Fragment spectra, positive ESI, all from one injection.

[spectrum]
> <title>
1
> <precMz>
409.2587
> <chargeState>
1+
81.0701: 21.7% (C6H9+) | 83.0493: 12.5% (C5H7O+) | 83.0857: 71.5% (C6H11+) | 85.0650: 18.5% (C5H9O+) | 93.0699: 13.1% (C7H9+) | 95.0856: 14.9% (C7H11+) | 105.0699: 12.6% (C8H9+) | 107.0857: 26.9% (C8H11+) |
109.0648: 11.0% (C7H9O+) | 109.1013: 100.0% (C8H13+) | 111.0806: 46.4% (C7H11O+) | 119.0854: 14.4% (C9H11+) | 121.1012: 15.1% | 123.0806: 10.0% (C8H11O+) | 123.1169: 12.2% (C9H15+) | 129.0910: 29.0% (C7H13O2+) |
131.0858: 10.6% (C10H11+) | 133.1011: 20.4% | 135.0805: 10.6% (C9H11O+) | 145.1014: 12.3% (C11H13+) | 147.1171: 12.0% (C11H15+) | 149.0965: 11.0% (C10H13O+) | 151.1115: 20.1% (C10H15O+) | 161.1327: 10.2% (C12H17+) |
195.1017: 15.4% (C11H15O3+) | 213.1470: 13.7% | 243.1743: 11.1% (C17H23O+) | 355.2272: 10.3% (C23H31O3+ (3 H2O lost))
Interpretation: Ion C23H37O6+, likely [M+H]+ of C23H36O6; structure open. Estimated probability 0.85. Retention 9.0 min.

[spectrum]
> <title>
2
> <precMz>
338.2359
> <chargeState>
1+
81.0701: 14.0% (C6H9+) | 83.0856: 6.3% (C6H11+) | 95.0856: 18.4% (C7H11+) | 99.0442: 4.6% (C5H7O2+) | 105.9958: 8.8% (C2H4NO2S+) | 107.0854: 5.6% (C8H11+) | 109.1013: 16.0% (C8H13+) | 119.0855: 5.5% (C9H11+) |
121.1013: 4.0% | 123.1168: 6.3% (C9H15+) | 124.0064: 63.6% (C2H6NO3S+) | 133.1014: 4.0% | 157.1012: 3.9% | 221.1173: 4.3% | 238.2532: 12.5% (C16H32N+ (H4O4S lost)) | 243.1748: 4.0% |
261.1493: 4.7% | 275.1656: 5.3% | 275.1982: 4.4% | 285.1849: 4.5% | 289.1434: 4.5% | 302.2843: 20.6% | 303.1592: 6.7% | 303.1958: 12.2% |
320.2256: 100.0% (C16H34NO3S+ (H2O lost)) | 321.1691: 11.8% | 321.2062: 11.3% | 338.2365: 28.4% (C16H36NO4S+ precursor)
Interpretation: Ion C16H36NO4S+, likely [M+H]+ of C16H35NO4S; structure open. Class: Organic sulfonic acids and derivatives. Estimated probability 0.97. Retention 9.3 min.
Possible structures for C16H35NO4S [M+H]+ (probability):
  CCCCCCCCCCCCCC(O)C(N)CS(=O)(=O)O (in silico) (12%)
  not listed (88%)

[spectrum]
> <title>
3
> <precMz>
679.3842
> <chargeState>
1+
81.0701: 1.9% | 83.0857: 100.0% (C6H11+) | 85.0650: 12.1% (C5H9O+) | 93.0700: 3.5% | 95.0855: 3.6% | 99.0806: 2.3% | 105.0699: 2.0% | 107.0857: 2.3% |
109.1012: 4.6% (C8H13+) | 111.0805: 62.0% (C7H11O+) | 121.1013: 2.5% | 129.0911: 24.2% (C7H13O2+) | 133.1012: 3.5% | 135.0802: 2.0% | 135.1165: 2.6% | 149.1328: 2.1% |
161.0603: 1.7% | 161.1326: 1.8% | 225.0914: 5.2% (C15H13O2+) | 243.1012: 2.8% | 253.0860: 2.1% | 289.1078: 1.7% | 393.1698: 1.8% | 411.1803: 15.6% (C24H27O6+) |
437.1968: 3.5% | 647.3610: 3.2% | 661.3747: 1.8% | 679.3855: 35.3% (C40H55O9+ precursor)
Interpretation: Best ion formula, uncertain: C40H55O9+. Estimated probability 0.75. Retention 9.4 min.

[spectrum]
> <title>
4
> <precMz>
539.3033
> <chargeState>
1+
79.0545: 19.6% | 81.0701: 14.2% (C6H9+) | 87.0442: 22.8% (C4H7O2+) | 89.0420: 4.6% | 91.0543: 30.7% (C7H7+) | 93.0700: 19.0% (C7H9+) | 95.0492: 6.6% (C6H7O+) | 95.0856: 12.9% (C7H11+) |
103.0390: 6.0% (C4H7O3+) | 105.0700: 20.1% (C8H9+) | 107.0856: 10.7% (C8H11+) | 109.1013: 4.3% (C8H13+) | 117.0699: 9.0% (C9H9+) | 119.0856: 19.8% (C9H11+) | 121.1012: 6.2% | 129.0698: 4.6% (C10H9+) |
131.0856: 11.3% (C10H11+) | 133.1012: 11.2% | 143.0857: 3.6% (C11H11+) | 145.1012: 6.3% (C11H13+) | 147.1171: 4.3% | 157.1012: 3.8% (C12H13+) | 159.1172: 5.6% | 161.1326: 6.8% (C12H17+) |
169.1010: 3.9% (C13H13+) | 173.1328: 3.5% | 521.3024: 4.0% | 539.3048: 100.0% (C29H44FO8+ precursor)
Interpretation: Formula only (level 4): C29H43FO8, [M+H]+. Retention 9.5 min.

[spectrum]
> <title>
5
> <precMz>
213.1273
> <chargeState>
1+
79.0545: 2.2% | 81.0701: 1.8% | 88.0757: 4.8% | 93.0699: 3.1% | 107.0854: 2.6% | 121.1009: 1.8% | 128.0620: 2.2% | 129.0701: 2.6% |
131.0852: 1.9% | 143.0858: 6.1% (C11H11+ (C4H6O lost)) | 153.0911: 2.0% | 155.0855: 2.7% | 156.0934: 2.6% | 157.1012: 5.2% (C12H13+ (C3H4O lost)) | 163.1150: 3.2% | 169.1017: 2.0% |
170.0727: 31.1% (C12H10O+•) | 170.1097: 2.2% | 171.0805: 100.0% (C12H11O+ (C3H6 lost)) | 171.1166: 9.0% (C13H15+ (C2H2O lost)) | 180.0932: 1.8% | 183.0802: 9.2% (C13H11O+ (C2H6 lost)) | 185.0964: 1.9% | 185.1326: 3.0% |
195.1168: 4.0% (C15H15+ (H2O lost)) | 197.0957: 2.4% | 198.1039: 20.4% (C14H14O+•) | 213.1273: 83.6% (C15H17O+ precursor)
Interpretation: Ion formula C15H17O+; adduct and structure open. Estimated probability 1.00. Retention 9.5 min.

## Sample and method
Source given for the study: Ocean Environmental Samples
MS platform: Q Exactive
Study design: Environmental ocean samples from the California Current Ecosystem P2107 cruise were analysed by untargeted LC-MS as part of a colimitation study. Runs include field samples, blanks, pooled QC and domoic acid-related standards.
Method: Q Exactive
Project: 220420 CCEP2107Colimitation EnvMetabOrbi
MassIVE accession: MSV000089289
